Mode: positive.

spec = Spectrum(id="S1", pepmass=347.1602, z="1+", mz_array=[347.1605, 329.1495, 329.1404, 329.1126, 315.1342, 301.1070, 287.1409, 203.0857, 202.0777], intensity_array=[100, 2, 2, 3, 79, 2, 3, 4, 14], ion=["C18H23N2O5+ precursor", "", "", "", "C17H19N2O4+ (CH4O lost)", "", "", "", ""])
Annotation: Likely formula C18H22N2O5 ([M+H]+, ion C18H23N2O5+). Retention 3.0 min.

spec = Spectrum(id="S2", pepmass=167.0816, z="1+", mz_array=[167.0814, 153.0658, 135.0553, 108.0682, 107.0603, 84.9597], intensity_array=[34, 3, 100, 4, 17, 4], ion=["C8H11N2O2+ precursor", "", "C7H7N2O+ (CH4O lost)", "", "C6H7N2+ (C2H4O2 lost)", ""])
Annotation: The ion is C8H11N2O2+. Retention 3.0 min.

spec = Spectrum(id="S3", pepmass=310.1650, z="1+", mz_array=[310.1651, 292.1517, 292.1182, 278.1023, 268.1544, 264.1227, 252.1231, 250.1439, 236.1277, 232.1334, 223.1329, 218.1171, 208.1331, 203.0825, 202.0777, 192.1020, 191.1067, 190.1227, 176.1068, 172.1121, 165.0911, 160.0757, 149.0961, 140.0707, 132.0810, 111.0805, 88.0393, 80.0496], intensity_array=[100, 1, 2, 2, 3, 1, 3, 11, 1, 2, 1, 1, 2, 1, 4, 5, 2, 2, 1, 1, 3, 2, 2, 1, 1, 1, 10, 1], ion=["C16H24NO5+ precursor", "", "", "", "C14H22NO4+ (C2H2O lost)", "C14H18NO4+ (C2H6O lost)", "C13H18NO4+ (C3H6O lost)", "C14H20NO3+ (C2H4O2 lost)", "C13H18NO3+ (C3H6O2 lost)", "C14H18NO2+ (C2H6O3 lost)", "C13H19O3+ (C3H5NO2 lost)", "C13H16NO2+ (C3H8O3 lost)", "C12H18NO2+", "", "", "C11H14NO2+", "C12H15O2+", "C12H16NO+", "C11H14NO+", "C12H14N+", "C10H13O2+", "C10H10NO+", "C10H13O+", "C7H10NO2+", "C9H10N+", "C7H11O+", "C3H6NO2+", "C5H6N+"])
Annotation: The ion is C16H24NO5+. Retention 3.1 min.

spec = Spectrum(id="S4", pepmass=267.1439, z="1+", mz_array=[250.1074, 249.1228, 235.1067, 223.0941, 222.1123, 221.1298, 207.1231, 207.1127, 203.0838, 202.0777, 161.0808, 161.0599, 133.0860, 131.0704, 123.0804, 117.0546, 103.0389, 89.0597, 87.0441, 59.0491], intensity_array=[2, 4, 3, 14, 2, 2, 2, 2, 4, 20, 5, 2, 12, 3, 2, 100, 2, 20, 4, 17], ion=["", "", "", "", "", "", "", "", "", "", "C7H13O4+", "", "C6H13O3+", "", "", "C5H9O3+", "", "C4H9O2+", "", "C3H7O+"])
Annotation: Likely formula C11H22O7 ([M+H]+, ion C11H23O7+). Retention 3.1 min.
Chance of each structure for C11H22O7 [M+H]+: COC(=O)COCCOCCOCCOCCO (0.22); something else (0.78)

spec = Spectrum(id="S5", pepmass=363.1553, z="1+", mz_array=[363.1569, 345.1424, 345.1041, 331.1292, 331.0916, 317.1383, 317.0989, 303.1349, 299.1288, 299.0905, 271.1329, 271.0965, 257.1172, 257.0934, 243.1013, 229.1224, 229.0861, 227.1070, 215.0700, 213.0905, 203.0841, 202.0777, 201.0911, 191.0816, 173.0963, 102.0548, 86.0965, 70.0652], intensity_array=[100, 5, 4, 43, 2, 2, 4, 7, 2, 2, 2, 3, 2, 2, 2, 2, 2, 2, 2, 2, 5, 21, 2, 5, 2, 2, 2, 2], ion=["C18H23N2O6+ precursor", "", "", "C17H19N2O5+ (CH4O lost)", "", "", "", "", "", "C17H15O5+ (CH8N2O lost)", "C17H19O3+ (CH4N2O3 lost)", "C16H15O4+ (C2H8N2O2 lost)", "C16H17O3+", "", "C15H15O3+", "", "C14H13O3+", "C15H15O2+", "C13H11O3+", "C14H13O2+", "", "", "C13H13O2+", "C10H11N2O2+", "C12H13O+", "", "C5H12N+", ""])
Annotation: Likely formula C18H22N2O6 ([M+H]+, ion C18H23N2O6+). Retention 3.1 min.

spec = Spectrum(id="S6", pepmass=170.1176, z="1+", mz_array=[170.1174, 152.1071, 152.0705, 152.0341, 152.0167, 142.0860, 138.0914, 138.0550, 128.0706, 125.0959, 124.0757, 113.9637, 112.0756, 112.0472, 111.0438, 110.0966, 110.0679, 110.0600, 96.0806, 96.0445, 93.0573, 92.0494, 84.0442, 83.0491, 71.9925, 60.0444, 55.0542, 43.0178], intensity_array=[100, 18, 5, 3, 3, 2, 2, 4, 13, 2, 7, 4, 3, 3, 4, 2, 2, 12, 2, 3, 3, 5, 3, 3, 2, 3, 2, 2], ion=["C9H16NO2+ precursor", "C9H14NO+ (H2O lost)", "", "", "", "C7H12NO2+ (C2H4 lost)", "C8H12NO+ (CH4O lost)", "", "C6H10NO2+ (C3H6 lost)", "C8H13O+ (CH3NO lost)", "C7H10NO+ (C2H6O lost)", "", "C6H10NO+ (C3H6O lost)", "", "C6H7O2+ (C3H9N lost)", "C7H12N+ (C2H4O2 lost)", "", "C6H8NO+ (C3H8O lost)", "C6H10N+ (C3H6O2 lost)", "C5H6NO+ (C4H10O lost)", "C6H7N+•", "C6H6N+ (C3H10O2 lost)", "C4H6NO+ (C5H10O lost)", "C5H7O+ (C4H9NO lost)", "", "C2H6NO+", "C4H7+", "C2H3O+"])
Annotation: The ion is C9H16NO2+. Retention 3.1 min.

spec = Spectrum(id="S7", pepmass=189.1274, z="1+", mz_array=[189.1273, 171.1169, 171.0804, 171.0554, 171.0441, 163.8477, 161.1328, 161.0961, 161.0685, 161.0601, 147.1167, 147.0803, 145.1010, 145.0649, 143.9677, 143.0855, 133.1012, 133.0650, 131.0853, 130.0777, 129.0698, 119.0853, 117.0699, 105.0698, 88.0392, 69.0334, 55.0180, 50.0785], intensity_array=[100, 2, 2, 1, 2, 1, 1, 11, 1, 5, 1, 4, 4, 2, 1, 5, 3, 3, 1, 1, 2, 1, 2, 3, 2, 2, 1, 1], ion=["C13H17O+ precursor", "C13H15+ (H2O lost)", "", "", "", "", "C12H17+ (CO lost)", "C11H13O+ (C2H4 lost)", "", "", "C11H15+ (C2H2O lost)", "C10H11O+ (C3H6 lost)", "C11H13+ (C2H4O lost)", "C10H9O+ (C3H8 lost)", "", "C11H11+ (C2H6O lost)", "C10H13+ (C3H4O lost)", "C9H9O+ (C4H8 lost)", "C10H11+ (C3H6O lost)", "", "C10H9+ (C3H8O lost)", "C9H11+ (C4H6O lost)", "C9H9+ (C4H8O lost)", "C8H9+ (C5H8O lost)", "", "C4H5O+", "C3H3O+", ""])
Annotation: The ion is C13H17O+. Retention 3.1 min.

spec = Spectrum(id="S8", pepmass=293.1495, z="1+", mz_array=[293.1498, 276.1234, 275.1401, 275.1025, 261.1237, 261.0868, 258.1124, 249.1594, 249.1247, 248.1279, 247.1445, 247.0960, 234.0763, 233.1288, 233.0926, 229.0854, 217.1331, 216.1018, 206.1174, 205.1222, 203.1067, 203.0836, 202.0777, 201.0911, 187.1117, 187.0753, 177.0912, 163.0756], intensity_array=[100, 6, 10, 3, 8, 1, 1, 1, 2, 3, 1, 2, 1, 12, 1, 1, 1, 1, 1, 1, 1, 3, 10, 1, 1, 1, 1, 1], ion=["C15H21N2O4+ precursor", "C15H18NO4+ (NH3 lost)", "", "", "C14H17N2O3+ (CH4O lost)", "", "C15H16NO3+ (H2O + NH3 lost)", "C14H21N2O2+ (CO2 lost)", "", "C14H18NO3+ (CH3NO lost)", "C14H19N2O2+ (CH2O2 lost)", "C14H15O4+ (CH6N2 lost)", "C12H12NO4+ (C3H9N lost)", "C13H17N2O2+ (C2H4O2 lost)", "C12H13N2O3+ (C3H8O lost)", "C14H13O3+ (CH8N2O lost)", "C13H17N2O+ (C2H4O3 lost)", "C13H14NO2+ (C2H7NO2 lost)", "C12H16NO2+ (C3H5NO2 lost)", "C13H17O2+ (C2H4N2O2 lost)", "C13H15O2+ (C2H6N2O2 lost)", "", "", "C13H13O2+ (C2H8N2O2 lost)", "C13H15O+", "C12H11O2+", "C11H13O2+", "C10H11O2+"])
Annotation: The ion is C15H21N2O4+. Retention 3.2 min.
Chance of each structure for C15H20N2O4 [M+H]+: Epiderstatin, CC1CC(C)C(O)=NC1=CC(=O)CC1CC(=O)N=C(O)C1 (0.15); Bripiodionen, CC(C)C1OC(=C2C(=O)C(CC(N)=O)N=C2O)C=CC1C (0.14); COC(O)C1(C)C(C#N)=C(N)OC2=C1C(=O)CC(C)(C)C2 (0.04); something else (0.67)

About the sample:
Listed for the study as a whole: Synechococcus, environmental samples
Instrument: Orbitrap Exploris 480
Material: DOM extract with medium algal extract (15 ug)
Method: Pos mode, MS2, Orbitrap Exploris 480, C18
Project: DOM Interlab Ring Trial LCMS - Lab 26
Repository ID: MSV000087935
